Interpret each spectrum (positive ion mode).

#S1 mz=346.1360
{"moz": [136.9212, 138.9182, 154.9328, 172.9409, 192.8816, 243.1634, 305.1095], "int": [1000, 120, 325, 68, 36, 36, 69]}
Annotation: Unknown. Elutes at 5.6 min.

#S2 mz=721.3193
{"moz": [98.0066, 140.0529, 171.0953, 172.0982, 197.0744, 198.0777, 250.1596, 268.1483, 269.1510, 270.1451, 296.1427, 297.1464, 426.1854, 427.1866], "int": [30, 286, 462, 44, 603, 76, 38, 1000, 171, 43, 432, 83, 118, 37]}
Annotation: Putatively Ritonavir (C37H48N6O5S2, [M+H]+): C(C)(C)C(NC(=O)N(C)Cc1csc(C(C)C)n1)C(=O)NC(Cc1ccccc1)CC(O)C(Cc1ccccc1)NC(=O)OCc1cncs1. Class: Organic acids and derivatives / Carboxylic acids and derivatives. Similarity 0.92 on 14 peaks. Elutes at 6.0 min.
Assigned peaks: 140.0529 C7H10NS+ (*Cc1csc(C(C)C)n1); 171.0953 C8H15N2S+ (*N(C)Cc1csc(C(C)C)n1); 197.0744 C9H13N2OS+ (*C(=O)N(C)Cc1csc(C(C)C)n1); 250.1596 C18H20N+; 268.1483 C13H22N3OS+ (*C(NC(=O)N(C)Cc1csc(C(C)C)n1)C(C)C); 270.1451 C12H20N3O4+

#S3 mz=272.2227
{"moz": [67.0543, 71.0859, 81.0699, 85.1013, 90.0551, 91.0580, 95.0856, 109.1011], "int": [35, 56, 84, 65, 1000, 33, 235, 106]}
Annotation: Composition C15H30NO3+; not identified further. Likely class: Carboxylic acids and derivatives. Confidence 1.00. Elutes at 6.2 min.
Assigned peaks: 71.0859 C5H11+; 81.0699 C6H9+; 85.1013 C6H13+; 90.0551 C3H8NO2+; 95.0856 C7H11+; 109.1011 C8H13+

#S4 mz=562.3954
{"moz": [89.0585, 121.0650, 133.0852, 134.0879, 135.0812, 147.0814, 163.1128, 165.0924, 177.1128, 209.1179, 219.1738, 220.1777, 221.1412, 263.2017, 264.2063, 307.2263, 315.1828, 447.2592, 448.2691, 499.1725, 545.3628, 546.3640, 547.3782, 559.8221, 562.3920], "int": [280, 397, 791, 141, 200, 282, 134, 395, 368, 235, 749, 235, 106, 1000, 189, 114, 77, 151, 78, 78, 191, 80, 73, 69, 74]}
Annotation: C29H56NO9+; most likely C29H52O9 as [M+NH4]+. No structure assigned. Likely class: Benzene and substituted derivatives. Confidence 0.98. Elutes at 6.4 min.
Assigned peaks: 121.0650 C8H9O+; 133.0852 C6H13O3+; 135.0812 C9H11O+; 147.0814 C10H11O+; 177.1128 C8H17O4+; 209.1179 C12H17O3+; 219.1738 C15H23O+; 221.1412 C13H19NO2+•; 263.2017 C17H27O2+; 307.2263 C19H31O3+; 447.2592 C22H39O9+; 562.3920 precursor

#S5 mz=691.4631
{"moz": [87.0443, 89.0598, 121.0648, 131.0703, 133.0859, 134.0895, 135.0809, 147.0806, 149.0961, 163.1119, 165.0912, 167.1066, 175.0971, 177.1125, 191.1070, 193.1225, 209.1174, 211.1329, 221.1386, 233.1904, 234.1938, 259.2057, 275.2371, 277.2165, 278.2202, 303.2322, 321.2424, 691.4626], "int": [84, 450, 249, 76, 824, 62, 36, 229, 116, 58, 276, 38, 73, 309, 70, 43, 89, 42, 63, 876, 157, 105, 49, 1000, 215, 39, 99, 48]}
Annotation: Composition C36H67O12+; not identified further. Confidence 0.92. Elutes at 6.5 min.
Assigned peaks: 87.0443 C4H7O2+; 89.0598 C4H9O2+; 121.0648 C8H9O+; 131.0703 C6H11O3+; 133.0859 C6H13O3+; 147.0806 C10H11O+; 149.0961 C10H13O+; 163.1119 C11H15O+; 165.0912 C10H13O2+; 175.0971 C8H15O4+; 177.1125 C8H17O4+; 191.1070 C12H15O2+; 193.1225 C12H17O2+; 209.1174 C12H17O3+; 211.1329 C12H19O3+; 221.1386 C10H21O5+; 233.1904 C16H25O+; 259.2057 C18H27O+; 275.2371 C19H31O+; 277.2165 C18H29O2+; 321.2424 C20H33O3+; 691.4626 precursor

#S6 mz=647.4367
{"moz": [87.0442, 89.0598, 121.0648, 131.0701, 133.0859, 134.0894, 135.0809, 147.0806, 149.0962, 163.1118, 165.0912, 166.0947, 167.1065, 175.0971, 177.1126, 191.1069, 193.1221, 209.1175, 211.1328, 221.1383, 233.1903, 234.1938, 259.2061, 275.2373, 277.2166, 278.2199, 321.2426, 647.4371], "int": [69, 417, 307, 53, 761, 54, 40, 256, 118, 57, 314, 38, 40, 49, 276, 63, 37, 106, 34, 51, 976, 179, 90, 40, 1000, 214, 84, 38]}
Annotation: C34H63O11+; most likely C34H62O11 as [M+H]+. No structure assigned. Confidence 0.94. Elutes at 6.5 min.
Possible structures for C34H62O11 [M+H]+ (probability): Oxtoxynol-10, CC(C)(C)CC(C)(C)c1ccc(OCCOCCOCCOCCOCCOCCOCCOCCOCCOCCO)cc1: 0.45; CCCCCCCCc1ccc(OCCOCCOCCOCCOCCOCCOCCOCCOCCOCCO)cc1: 0.10; CC(C)(C)CC(C)(C)c1ccccc1OCCOCCOCCOCCOCCOCCOCCOCCOCCOCCO: 0.04; none of these: 0.41
Assigned peaks: 87.0442 C4H7O2+; 89.0598 C4H9O2+; 121.0648 C8H9O+; 131.0701 C6H11O3+; 133.0859 C6H13O3+; 135.0809 C9H11O+; 147.0806 C10H11O+; 149.0962 C10H13O+; 163.1118 C11H15O+; 165.0912 C10H13O2+; 175.0971 C8H15O4+; 177.1126 C8H17O4+; 191.1069 C12H15O2+; 209.1175 C12H17O3+; 221.1383 C10H21O5+; 233.1903 C16H25O+; 259.2061 C18H27O+; 275.2373 C19H31O+; 277.2166 C18H29O2+; 321.2426 C20H33O3+; 647.4371 precursor

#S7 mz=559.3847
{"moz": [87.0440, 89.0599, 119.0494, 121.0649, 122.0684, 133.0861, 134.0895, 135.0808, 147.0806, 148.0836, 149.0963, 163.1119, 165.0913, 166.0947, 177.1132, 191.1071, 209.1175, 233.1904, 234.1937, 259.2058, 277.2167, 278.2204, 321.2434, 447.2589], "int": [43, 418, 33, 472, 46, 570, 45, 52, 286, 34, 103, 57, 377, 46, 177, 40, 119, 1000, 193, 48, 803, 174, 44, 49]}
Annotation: C30H55O9+; most likely C30H54O9 as [M+H]+. No structure assigned. Confidence 0.93. Elutes at 6.6 min.
Possible structures for C30H54O9 [M+H]+ (probability): Anapoe-X-114, CC(C)(C)CC(C)(C)c1ccc(OCCOCCOCCOCCOCCOCCOCCOCCO)cc1: 0.38; CCCCCCCCc1ccc(OCCOCCOCCOCCOCCOCCOCCOCCO)cc1: 0.15; none of these: 0.47
Assigned peaks: 87.0440 C4H7O2+; 89.0599 C4H9O2+; 121.0649 C8H9O+; 133.0861 C6H13O3+; 135.0808 C9H11O+; 147.0806 C10H11O+; 149.0963 C10H13O+; 163.1119 C11H15O+; 165.0913 C10H13O2+; 191.1071 C12H15O2+; 209.1175 C12H17O3+; 233.1904 C16H25O+; 259.2058 C18H27O+; 277.2167 C18H29O2+; 321.2434 C20H33O3+; 447.2589 C22H39O9+

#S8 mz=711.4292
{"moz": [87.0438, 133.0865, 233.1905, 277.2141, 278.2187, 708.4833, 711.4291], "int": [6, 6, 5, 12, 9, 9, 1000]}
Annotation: C36H64NaO12+; most likely C36H64O12 as [M+Na]+. No structure assigned. This ion alone may not settle the call. Confidence 0.91. Elutes at 7.0 min.
Assigned peaks: 87.0438 C4H7O2+; 133.0865 C6H13O3+; 233.1905 C16H25O+; 277.2141 C16H30NaO2+; 711.4291 precursor

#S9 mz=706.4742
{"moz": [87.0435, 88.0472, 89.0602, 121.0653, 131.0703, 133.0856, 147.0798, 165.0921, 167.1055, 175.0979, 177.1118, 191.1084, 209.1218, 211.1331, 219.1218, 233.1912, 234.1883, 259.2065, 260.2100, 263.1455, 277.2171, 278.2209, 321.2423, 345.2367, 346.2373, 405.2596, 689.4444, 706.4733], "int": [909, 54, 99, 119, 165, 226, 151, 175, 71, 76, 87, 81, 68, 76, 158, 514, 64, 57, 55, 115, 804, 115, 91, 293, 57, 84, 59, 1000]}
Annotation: C36H68NO12+; most likely C36H64O12 as [M+NH4]+. No structure assigned. Confidence 0.96. Elutes at 7.1 min.
Possible structures for C36H64O12 [M+NH4]+ (probability): CCCCCCCCc1ccc(OCCOCCOCCOCCOCCOCCOCCOCCOCCOCCOC(C)=O)cc1: 0.20; CC(=O)OCCOCCOCCOCCOCCOCCOCCOCCOCCOCCOc1ccc(C(C)(C)CC(C)(C)C)cc1 (in silico): 0.13; none of these: 0.67
Assigned peaks: 87.0435 C4H7O2+; 89.0602 C4H9O2+; 121.0653 C8H9O+; 131.0703 C6H11O3+; 133.0856 C6H13O3+; 147.0798 C10H11O+; 177.1118 C8H17O4+; 211.1331 C12H19O3+; 259.2065 C18H27O+; 277.2171 C18H29O2+; 321.2423 C20H33O3+; 706.4733 precursor

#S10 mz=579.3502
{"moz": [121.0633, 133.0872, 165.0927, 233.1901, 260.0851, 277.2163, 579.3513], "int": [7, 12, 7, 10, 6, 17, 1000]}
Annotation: C30H52NaO9+; most likely C30H52O9 as [M+Na]+. No structure assigned. This ion alone may not settle the call. Confidence 0.92. Elutes at 7.1 min.
Assigned peaks: 121.0633 C6H10NaO+; 233.1901 C16H25O+; 277.2163 C18H29O2+; 579.3513 precursor

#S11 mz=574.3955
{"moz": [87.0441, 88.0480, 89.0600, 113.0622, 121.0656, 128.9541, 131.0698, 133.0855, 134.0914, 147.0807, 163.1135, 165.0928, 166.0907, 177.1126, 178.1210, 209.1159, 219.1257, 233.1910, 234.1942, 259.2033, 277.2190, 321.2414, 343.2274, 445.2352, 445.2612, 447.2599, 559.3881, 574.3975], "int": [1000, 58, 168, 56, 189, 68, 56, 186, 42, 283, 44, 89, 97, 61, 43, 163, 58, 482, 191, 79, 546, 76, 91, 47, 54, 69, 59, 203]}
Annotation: C30H56NO9+; most likely C30H52O9 as [M+NH4]+. No structure assigned. Confidence 0.97. Elutes at 7.1 min.
Possible structures for C30H52O9 [M+NH4]+ (probability): CC(=O)OCCOCCOCCOCCOCCOCCOCCOc1ccc(C(C)(C)CC(C)(C)C)cc1 (in silico): 0.18; CCCCCCCCc1ccc(OCCOCCOCCOCCOCCOCCOCCOC(C)=O)cc1: 0.17; CCCCCCCCc1ccc(OCCOCCOCCOCCOCCOCCOCCOCC=O)cc1: 0.04; none of these: 0.61
Assigned peaks: 87.0441 C4H7O2+; 89.0600 C4H9O2+; 121.0656 C8H9O+; 131.0698 C6H11O3+; 133.0855 C6H13O3+; 147.0807 C10H11O+; 177.1126 C8H17O4+; 233.1910 C16H25O+; 447.2599 C22H39O9+; 574.3975 precursor

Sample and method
Organism or sample type: Homo sapiens
Acquired on: maXis
Preparation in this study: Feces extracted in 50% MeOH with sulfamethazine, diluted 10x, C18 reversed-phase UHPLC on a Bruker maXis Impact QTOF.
Treatment: with buffer
Method: C18 RP-UHPLC, Bruker maXis Impact
Extract: 50% methanol
Clinical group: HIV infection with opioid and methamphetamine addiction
Material: feces
Title: SEED - HNRC MIBI HIV fecal samples 04042019
Tags: CMI, SEED, HIV, fecal, Human
MassIVE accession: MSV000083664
